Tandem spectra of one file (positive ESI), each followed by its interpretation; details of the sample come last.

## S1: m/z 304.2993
91.0538 (48, C7H7+), 212.2367 (108, C14H30N+ (C7H8 lost)), 304.2989 (999, precursor)
Call: [M]+ of C21H38N: Benzododecinium, CCCCCCCCCCCC[N+](C)(C)Cc1ccccc1, or an isomer much like it. Likely class: Benzene and substituted derivatives. Estimated probability 0.96. Eluted at 8.8 min.
Structure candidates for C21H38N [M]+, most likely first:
- Benzododecinium, CCCCCCCCCCCC[N+](C)(C)Cc1ccccc1 96%
- something else 4%

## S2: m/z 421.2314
146.9815 (401, C2H5NaO4P+), 203.0440 (119, C6H13NaO4P+), 221.0545 (182, C6H15NaO5P+), 321.1430 (777, C12H27NaO6P+ (C6H12O lost)), 322.1465 (83), 421.2316 (999, precursor)
Call: Likely formula C18H39O7P ([M+Na]+, ion C18H39NaO7P+). Likely class: Organic phosphoric acids and derivatives. Estimated probability 1.00. Eluted at 9.6 min.
Structure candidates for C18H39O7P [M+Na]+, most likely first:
- Tri(butoxyethyl)phosphate, CCCCOCCOP(=O)(OCCOCCCC)OCCOCCCC 17%
- something else 83%

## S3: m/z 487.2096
61.0940 (9), 75.9919 (8), 76.9725 (9), 107.8720 (9), 149.0228 (13), 184.8541 (10), 215.1876 (8), 246.7488 (10), 248.1180 (8, C16H14N3+), 267.9995 (9), 283.0486 (13), 289.9759 (8), 345.1245 (9, C24H18NaO+ (C5H10N4O lost)), 354.1566 (72, C21H21N3NaO+ (C8H7NO lost)), 380.1364 (105, C22H19N3NaO2+ (C7H9N lost)), 394.3561 (9), 487.2089 (999, precursor)
Call: Likely formula C29H28N4O2 ([M+Na]+, ion C29H28N4NaO2+). Likely class: Benzene and substituted derivatives. This ion alone may not settle the call. Estimated probability 0.92. Eluted at 9.2 min.

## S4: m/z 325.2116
138.1275 (52, C9H16N+ (C8H13NO4 lost)), 144.1017 (26, C7H14NO2+ (C10H15NO2 lost)), 182.1173 (42, C10H16NO2+ (C7H13NO2 lost)), 209.1282 (12, C11H17N2O2+ (C6H12O2 lost)), 223.1438 (111, C12H19N2O2+ (C5H10O2 lost)), 255.1704 (14, C13H23N2O3+ (C4H6O lost)), 263.1750 (15, C15H23N2O2+ (C2H6O2 lost)), 269.1854 (28, C14H25N2O3+ (C3H4O lost)), 293.1855 (294, C16H25N2O3+ (CH4O lost)), 295.2011 (149, C16H27N2O3+ (CH2O lost)), 325.2113 (999, precursor)
Call: Ion formula C17H29N2O4+; adduct and structure open. Estimated probability 0.99. Eluted at 8.8 min.

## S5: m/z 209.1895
83.0487 (24, C5H7O+ (C9H18 lost)), 83.0851 (7, C6H11+ (C8H14O lost)), 95.0850 (26, C7H11+ (C7H14O lost)), 97.0642 (13, C6H9O+ (C8H16 lost)), 100.1116 (5), 107.0848 (6, C8H11+ (C6H14O lost)), 109.1007 (11, C8H13+ (C6H12O lost)), 111.0799 (28, C7H11O+ (C7H14 lost)), 111.1161 (9, C8H15+ (C6H10O lost)), 121.1010 (5, C9H13+ (C5H12O lost)), 125.0956 (47, C8H13O+ (C6H12 lost)), 135.1163 (24, C10H15+ (C4H10O lost)), 139.1113 (16, C9H15O+ (C5H10 lost)), 149.1319 (9, C11H17+ (C3H8O lost)), 151.1476 (8, C11H19+ (C3H6O lost)), 153.1269 (100, C10H17O+ (C4H8 lost)), 166.1352 (9), 167.1425 (122, C11H19O+ (C3H6 lost)), 191.1791 (12, C14H23+ (H2O lost)), 209.1893 (999, precursor)
Call: Ion formula C14H25O+; adduct and structure open. Estimated probability 1.00. Eluted at 9.5 min.

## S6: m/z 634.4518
71.0851 (206, C5H11+ from *CCCCC), 85.1007 (160, C6H13+ from *CCCCCC), 87.0436 (146, C4H7O2+), 89.0592 (999, C4H9O2+ from *CCOCCO), 107.0698 (85, C4H11O3+ from *OCCOCCO), 121.0643 (199, C8H9O+), 131.0697 (52, C6H11O3+), 133.0855 (977, C6H13O3+ from *CCOCCOCCO), 147.0799 (136, C10H11O+), 149.0957 (84, C10H13O+), 163.1107 (58, C11H15O+), 165.0905 (260, C10H13O2+), 177.1117 (213, C8H17O4+ from *CCOCCOCCOCCO), 191.1057 (53, C12H15O2+), 209.1165 (108, C12H17O3+), 247.2049 (659, C17H27O+ from *CCOc1ccc(CCCCCCCCC)cc1), 273.2202 (82, C19H29O+), 291.2310 (917, C19H31O2+ from *CCOCCOc1ccc(CCCCCCCCC)cc1)
Call: [M+NH4]+ of Nonoxynol-9 (C33H60O10); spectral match. C(COCCOCCOCCOCCOCCOc1ccc(CCCCCCCCC)cc1)OCCOCCOCCO. (Benzenoids / Phenol ethers). Eluted at 9.9 min.

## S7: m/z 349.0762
162.0520 (954, C7H7F3N+ (C8H4F3NO lost)), 289.2130 (54), 347.0804 (104), 349.0759 (999, precursor)
Call: Likely formula C15H10F6N2O ([M+H]+, ion C15H11F6N2O+). Likely class: Benzene and substituted derivatives. Estimated probability 0.99. Eluted at 9.3 min.
Structure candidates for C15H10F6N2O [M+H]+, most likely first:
- 1,3-bis[3-(trifluoromethyl)phenyl]urea, O=C(Nc1cccc(C(F)(F)F)c1)Nc1cccc(C(F)(F)F)c1 45%
- something else 55%

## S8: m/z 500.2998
69.0695 (65, C5H9+), 91.0538 (999, C7H7+), 111.1164 (401, C8H15+), 127.1115 (73, C8H15O+), 199.1689 (100, C12H23O2+), 468.3145 (151)
Call: Likely formula C29H38O6 ([M+NH4]+, ion C29H42NO6+). Likely class: Benzene and substituted derivatives. Estimated probability 0.91. Eluted at 10.4 min.

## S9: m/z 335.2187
111.0048 (13, C3H4NaO3+), 247.2028 (292, C15H28NaO+ (C3H4O3 lost)), 273.2184 (90, C17H30NaO+ (CH2O3 lost)), 289.2135 (25, C17H30NaO2+ (CH2O2 lost)), 317.2081 (312, C18H30NaO3+ (H2O lost)), 335.2184 (999, precursor)
Call: Likely formula C18H32O4 ([M+Na]+, ion C18H32NaO4+). Estimated probability 0.99. Eluted at 8.6 min.

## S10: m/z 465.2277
106.0648 (433, C7H8N+), 108.0804 (713, C7H10N+), 132.0441 (353, C8H6NO+), 225.1019 (77, C14H13N2O+), 239.1175 (74, C15H15N2O+), 332.1750 (256, C21H22N3O+ (C8H7NO lost)), 358.1542 (999, C22H20N3O2+ (C7H9N lost)), 359.1572 (50)
Call: Likely formula C29H28N4O2 ([M+H]+, ion C29H29N4O2+). Likely class: Benzene and substituted derivatives. Estimated probability 0.99. Eluted at 9.2 min.
Structure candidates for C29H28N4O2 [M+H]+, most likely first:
- Cc1ccc(NC(=O)Nc2ccc(Cc3ccc(NC(=O)Nc4ccc(C)cc4)cc3)cc2)cc1 30%
- Cc1cccc(NC(=O)Nc2ccc(Cc3ccc(NC(=O)Nc4cccc(C)c4)cc3)cc2)c1 22%
- Cc1ccccc1NC(=O)Nc1ccc(Cc2ccc(NC(=O)Nc3ccccc3C)cc2)cc1 7%
- something else 41%

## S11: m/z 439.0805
353.0793 (66, C23H13O4+ (C3H2O3 lost)), 365.0794 (48, C24H13O4+ (C2H2O3 lost)), 367.0960 (37, C24H15O4+ (C2O3 lost)), 369.0739 (35, C23H13O5+ (C3H2O2 lost)), 377.0797 (215, C25H13O4+ (CH2O3 lost)), 393.0744 (405, C25H13O5+ (CH2O2 lost)), 395.0890 (70, C25H15O5+ (CO2 lost)), 397.0683 (51, C24H13O6+ (C2H2O lost)), 411.0848 (111, C25H15O6+ (CO lost)), 421.0692 (819), 439.0794 (999, precursor)
Call: Ion formula C26H15O7+; adduct and structure open. Estimated probability 0.92. Eluted at 8.2 min.

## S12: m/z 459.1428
149.0226 (201, C8H5O3+), 195.0792 (162, C14H11O+), 211.0739 (193, C14H11O2+), 223.0741 (214, C15H11O2+), 241.0853 (709, C15H13O3+), 273.0902 (113, C19H13O2+ (C8H10O5 lost)), 315.0650 (112, C20H11O4+ (C7H12O3 lost)), 317.0768 (126), 325.1206 (141, C23H17O2+ (C4H6O5 lost)), 327.0657 (203), 331.1093 (123, C25H15O+ (C2H8O6 lost)), 333.1273 (134, C25H17O+ (C2H6O6 lost)), 335.1054 (416, C24H15O2+ (C3H8O5 lost)), 339.0645 (422), 349.1211 (534, C25H17O2+ (C2H6O5 lost)), 351.1365 (127, C25H19O2+ (C2H4O5 lost)), 353.1158 (446, C24H17O3+ (C3H6O4 lost)), 359.1056 (235, C26H15O2+ (CH8O5 lost)), 363.0999 (519, C25H15O3+ (C2H8O4 lost)), 364.1071 (147, C25H16O3+•), 367.1299 (219), 377.1159 (999, C26H17O3+ (CH6O4 lost)), 381.1110 (386, C25H17O4+ (C2H6O3 lost)), 395.1279 (370, C26H19O4+ (CH2O2 + H2O lost)), 397.1054 (644, C25H17O5+ (C2H6O2 lost)), 405.1109 (376, C27H17O4+ (3 H2O lost)), 423.1215 (226, C27H19O5+ (2 H2O lost)), 441.1332 (820, C27H21O6+ (H2O lost))
Call: Tentative composition C27H23O7+. Estimated probability 0.84. Eluted at 8.4 min.

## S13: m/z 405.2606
289.2123 (20, C17H30NaO2+ (C5H8O3 lost)), 317.2439 (467, C19H34NaO2+ (C3H4O3 lost)), 343.2599 (151, C21H36NaO2+ (CH2O3 lost)), 347.2538 (167, C20H36NaO3+ (C2H2O2 lost)), 359.2556 (38, C21H36NaO3+ (CH2O2 lost)), 361.2697 (22, C21H38NaO3+ (CO2 lost)), 387.2492 (237, C22H36NaO4+ (H2O lost)), 405.2595 (999, precursor)
Call: Likely formula C22H38O5 ([M+Na]+, ion C22H38NaO5+). Estimated probability 0.95. Eluted at 9.2 min.

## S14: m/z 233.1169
69.0695 (64, C5H9+ (C9H8O3 lost)), 147.0437 (334, C9H7O2+ (C5H10O lost)), 149.0231 (108, C8H5O3+ (C6H12 lost)), 157.0644 (55, C11H9O+ (C3H8O2 lost)), 159.0437 (999, C10H7O2+ (C4H10O lost)), 177.0543 (118, C10H9O3+ (C4H8 lost)), 179.0851 (122, C14H11+ (3 H2O lost)), 197.0956 (473, C14H13O+ (2 H2O lost)), 215.1061 (253, C14H15O2+ (H2O lost)), 233.1167 (145, precursor)
Call: Ion formula C14H17O3+; adduct and structure open. Estimated probability 1.00. Eluted at 8.3 min.

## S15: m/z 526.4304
89.0593 (704), 107.0698 (61, C4H11O3+), 133.0856 (999), 177.1117 (240), 239.1486 (60, C10H23O6+), 283.1748 (57, C12H27O7+), 327.2005 (191, C14H31O8+ (C13H29N lost))
Call: Likely formula C27H56O8 ([M+NH4]+, ion C27H60NO8+). Likely class: Organooxygen compounds. Estimated probability 0.99. Eluted at 10.4 min.
Structure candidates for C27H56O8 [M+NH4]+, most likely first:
- CCCCCCCCCCCCCOCCOCCOCCOCCOCCOCCOCCO 19%
- CCCCCCCCCCCC(C)OCCOCCOCCOCCOCCOCCOCCO (in silico) 10%
- something else 71%

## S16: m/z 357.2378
255.1696 (161, C13H23N2O3+ (C5H10O2 lost)), 325.2111 (999, C17H29N2O4+ (CH4O lost)), 357.2366 (194, precursor)
Call: Ion formula C18H33N2O5+; adduct and structure open. Estimated probability 0.97. Eluted at 8.8 min.

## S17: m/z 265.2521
67.0538 (17, C5H7+ (C13H26O lost)), 69.0695 (51, C5H9+ (C13H24O lost)), 71.0852 (16, C5H11+ (C13H22O lost)), 81.0695 (55, C6H9+ (C12H24O lost)), 83.0851 (100, C6H11+ (C12H22O lost)), 85.1007 (16, C6H13+ (C12H20O lost)), 95.0851 (85, C7H11+ (C11H22O lost)), 97.0643 (27, C6H9O+ (C12H24 lost)), 97.1007 (123, C7H13+ (C11H20O lost)), 107.0851 (20, C8H11+ (C10H22O lost)), 109.1007 (68, C8H13+ (C10H20O lost)), 111.0800 (39, C7H11O+ (C11H22 lost)), 111.1164 (65, C8H15+ (C10H18O lost)), 121.1008 (52, C9H13+ (C9H20O lost)), 123.1164 (41, C9H15+ (C9H18O lost)), 125.0957 (28, C8H13O+ (C10H20 lost)), 125.1321 (17, C9H17+ (C9H16O lost)), 135.1164 (82, C10H15+ (C8H18O lost)), 137.1322 (28, C10H17+ (C8H16O lost)), 139.1115 (21, C9H15O+ (C9H18 lost)), 149.1321 (63, C11H17+ (C7H16O lost)), 151.1478 (29, C11H19+ (C7H14O lost)), 163.1477 (34, C12H19+ (C6H14O lost)), 165.1634 (24, C12H21+ (C6H12O lost)), 177.1633 (25, C13H21+ (C5H12O lost)), 191.1789 (17, C14H23+ (C4H10O lost)), 247.2414 (210, C18H31+ (H2O lost)), 265.2518 (999, precursor)
Call: Ion formula C18H33O+; adduct and structure open. Likely class: Fatty Acyls. Estimated probability 1.00. Eluted at 10.6 min.

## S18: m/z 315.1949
187.1113 (775, C13H15O+ (C7H12O2 lost)), 199.1113 (44, C14H15O+ (C6H12O2 lost)), 227.1424 (52, C16H19O+ (C4H8O2 lost)), 269.1893 (135, C19H25O+ (CH2O2 lost)), 315.1947 (999, precursor)
Call: Neutral formula C20H26O3 ([M+H]+); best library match 1,4a-dimethyl-9-oxo-7-propan-2-yl-3,4,10,10a-tetrahydro-2H-phenanthrene-1-carboxylic acid, SMILES CC(C)c1ccc2c(c1)C(=O)CC1C(C)(C(=O)O)CCCC21C. Belongs to Prenol lipids. Eluted at 9.1 min.

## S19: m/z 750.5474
86.0959 (286, C5H12N+), 91.9942 (49), 185.1282 (225, C9H17N2O2+), 199.1794 (253, C11H23N2O+), 225.1949 (77, C13H25N2O+), 227.1750 (914, C12H23N2O2+), 253.1918 (207), 267.2426 (126, C16H31N2O+), 295.2376 (414, C17H31N2O2+), 298.2119 (999, C15H28N3O3+), 332.0828 (51), 340.2586 (725, C18H34N3O3+), 350.2424 (46, C19H32N3O3+), 366.2736 (348, C20H36N3O3+), 383.2995 (271, C20H39N4O3+), 408.3186 (228), 411.2959 (747, C21H39N4O4+), 421.2777 (72), 425.3452 (133, C21H43N7O2+•), 451.3603 (81), 453.3398 (113), 479.3571 (425, C26H47N4O4+), 486.6593 (50), 496.3874 (228, C31H50N3O2+), 521.4056 (120), 524.3815 (293, C29H52N2O6+•), 592.4451 (55, C37H58N3O3+ (C2H14N4O4 lost)), 603.6728 (51)
Call: Likely formula C39H71N7O7 ([M+H]+, ion C39H72N7O7+). Likely class: Carboxylic acids and derivatives. Estimated probability 0.96. Eluted at 9.4 min.
Structure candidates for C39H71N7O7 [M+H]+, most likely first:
- CC(C)CC1NC(=O)C(C)NC(=O)C(CC(C)C)NC(=O)C(CC(C)C)NC(=O)C(CC(C)C)NC(=O)C(CC(C)C)NC(=O)C(CC(C)C)NC1=O (in silico) 13%
- something else 87%

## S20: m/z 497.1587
133.0282 (356, C8H5O2+), 149.0234 (263, C8H5O3+), 211.0758 (266), 223.0744 (305, C15H11O2+), 239.0687 (285, C15H11O3+), 241.0854 (271, C15H13O3+), 249.0901 (344, C17H13O2+), 251.0698 (980, C16H11O3+), 269.0801 (243, C16H13O4+), 277.0853 (194, C18H13O3+), 289.1210 (214, C20H17O2+), 291.1371 (958, C20H19O2+), 339.0636 (191), 351.1004 (199, C24H15O3+ (C6H10O4 lost)), 375.1010 (295, C26H15O3+ (C4H10O4 lost)), 379.0955 (999, C25H15O4+ (C5H10O3 lost)), 391.0917 (240), 393.1104 (400, C26H17O4+ (C4H8O3 lost)), 397.1072 (197, C25H17O5+ (C5H8O2 lost)), 409.1028 (271), 415.1311 (233, C29H19O3+ (CH6O4 lost)), 419.1296 (186), 433.1425 (314, C29H21O4+ (CH2O2 + H2O lost)), 443.1268 (306, C30H19O4+ (3 H2O lost)), 451.1465 (569), 461.1361 (404, C30H21O5+ (2 H2O lost)), 479.1489 (481, C30H23O6+ (H2O lost)), 497.1523 (394, precursor)
Call: Likely formula C30H24O7 ([M+H]+, ion C30H25O7+). Estimated probability 0.91. Eluted at 8.7 min.

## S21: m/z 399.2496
55.0539 (42), 57.0695 (120, C4H9+), 83.0851 (182, C6H11+), 98.9837 (88, H4O4P+), 101.0957 (283, C6H13O+), 124.9995 (60, C2H6O4P+), 143.0100 (221, C2H8O5P+), 199.0725 (999, C6H16O5P+), 200.0760 (57), 299.1610 (144, C12H28O6P+ (C6H12O lost))
Call: C18H39O7P, seen as [M+H]+. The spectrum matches Tri(butoxyethyl)phosphate, C(COP(=O)(OCCOCCCC)OCCOCCCC)OCCCC (MSI level 2). Stereochemistry is not determined. Belongs to Organic phosphoric acids and derivatives. Eluted at 9.6 min.

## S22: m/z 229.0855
147.0436 (11, C9H7O2+ (C5H6O lost)), 155.0852 (16, C12H11+ (C2H2O3 lost)), 159.0437 (23, C10H7O2+ (C4H6O lost)), 159.0800 (15, C11H11O+ (C3H2O2 lost)), 165.0696 (12, C13H9+ (CH2O2 + H2O lost)), 167.0852 (24, C13H11+ (CH2O3 lost)), 169.0644 (51, C12H9O+ (C2H4O2 lost)), 173.0957 (11, C12H13O+ (C2O2 lost)), 183.0800 (145, C13H11O+ (CH2O2 lost)), 187.0385 (10, C11H7O3+ (C3H6 lost)), 187.0749 (33, C12H11O2+ (C2H2O lost)), 191.0334 (9), 201.0905 (90, C13H13O2+ (CO lost)), 211.0748 (132, C14H11O2+ (H2O lost)), 214.0616 (7), 229.0851 (999, precursor)
Call: Likely formula C14H12O3 ([M+H]+, ion C14H13O3+). Estimated probability 0.76. Eluted at 8.7 min.

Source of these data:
Source given for the study: environmental samples
MS platform: LTQ Orbitrap Elite
Study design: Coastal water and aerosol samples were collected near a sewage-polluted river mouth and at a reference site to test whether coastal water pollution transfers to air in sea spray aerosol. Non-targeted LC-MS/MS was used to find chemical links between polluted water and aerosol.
Material: sea spray aerosol on filter
Title: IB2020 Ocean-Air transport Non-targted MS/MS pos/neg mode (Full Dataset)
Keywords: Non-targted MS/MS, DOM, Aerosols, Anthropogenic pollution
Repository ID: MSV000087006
